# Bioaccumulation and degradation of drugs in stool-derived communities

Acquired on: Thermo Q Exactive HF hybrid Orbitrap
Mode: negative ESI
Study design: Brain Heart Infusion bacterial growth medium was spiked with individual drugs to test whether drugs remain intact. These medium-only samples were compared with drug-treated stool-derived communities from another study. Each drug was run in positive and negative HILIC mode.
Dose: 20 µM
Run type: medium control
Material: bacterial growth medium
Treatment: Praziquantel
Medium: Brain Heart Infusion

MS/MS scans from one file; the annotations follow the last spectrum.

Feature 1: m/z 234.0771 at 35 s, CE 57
72.0085|4.2 (C2H2NO2-); 86.0239|35.2 (C3H4NO2-); 86.0604|20.6 (C4H8NO-); 91.0543|10.2 (C7H7-); 98.0605|10.9 (C5H8NO-); 101.9234|4.7; 147.0441|27.9 (C9H7O2-); 164.0711|80.5 (C9H10NO2-); 176.8131|4.2; 190.0868|100.0 (C11H12NO2-)
Feature 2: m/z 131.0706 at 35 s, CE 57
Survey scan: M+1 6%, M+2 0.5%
52.0198|4.4; 69.0335|8.8 (C4H5O-); 85.0650|100.0 (C5H9O-); 131.0705|65.9 (C6H11O3- (precursor))
Feature 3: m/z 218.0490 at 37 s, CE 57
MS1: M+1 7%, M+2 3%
112.0763|18.2 (C6H10NO-); 126.0551|25.9 (C6H8NO2-); 126.0921|14.6 (C7H12NO-); 148.0429|68.2 (C5H10NO2S-); 170.0821|37.5 (C8H12NO3-); 174.0590|100.0 (C7H12NO2S-); 218.0486|7.4 (C8H12NO4S- (precursor))
Feature 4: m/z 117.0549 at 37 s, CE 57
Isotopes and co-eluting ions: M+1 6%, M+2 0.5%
51.0548|4.8; 61.9692|4.7; 71.0493|100.0 (C4H7O-); 97.8773|5.1; 99.9248|12.6; 117.0548|88.8 (C5H9O3- (precursor))
Feature 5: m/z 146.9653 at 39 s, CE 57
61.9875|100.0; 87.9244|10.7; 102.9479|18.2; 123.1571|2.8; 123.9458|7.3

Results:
1 (234.0771): Likely formula C12H13NO4 ([M-H]-, ion C12H12NO4-). Likely class: Carboxylic acids and derivatives.
Ranked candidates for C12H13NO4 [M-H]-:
2-(2-oxopropanoylamino)-3-phenylpropanoic acid, CC(=O)C(=O)NC(Cc1ccccc1)C(=O)O: 0.29
2-[[(2S)-oxirane-2-carbonyl]amino]-3-phenylpropanoic acid, O=C(O)C(Cc1ccccc1)NC(=O)C1CO1: 0.05
2-(2-carboxyethylideneamino)-3-phenylpropanoic acid, O=C(O)CC=NC(Cc1ccccc1)C(=O)O: 0.04
something else: 0.62
2 (131.0706): Ion formula C6H11O3-; adduct and structure open.
3 (218.0490): Likely formula C8H13NO4S ([M-H]-, ion C8H12NO4S-). Likely class: Carboxylic acids and derivatives. (p = 0.98).
Ranked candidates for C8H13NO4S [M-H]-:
CSCCC(NC(=O)C(C)=O)C(=O)O (in silico): 0.21
something else: 0.79
4 (117.0549): Ion formula C5H9O3-; adduct and structure open. (p = 0.99)
5 (146.9653): Unassigned.
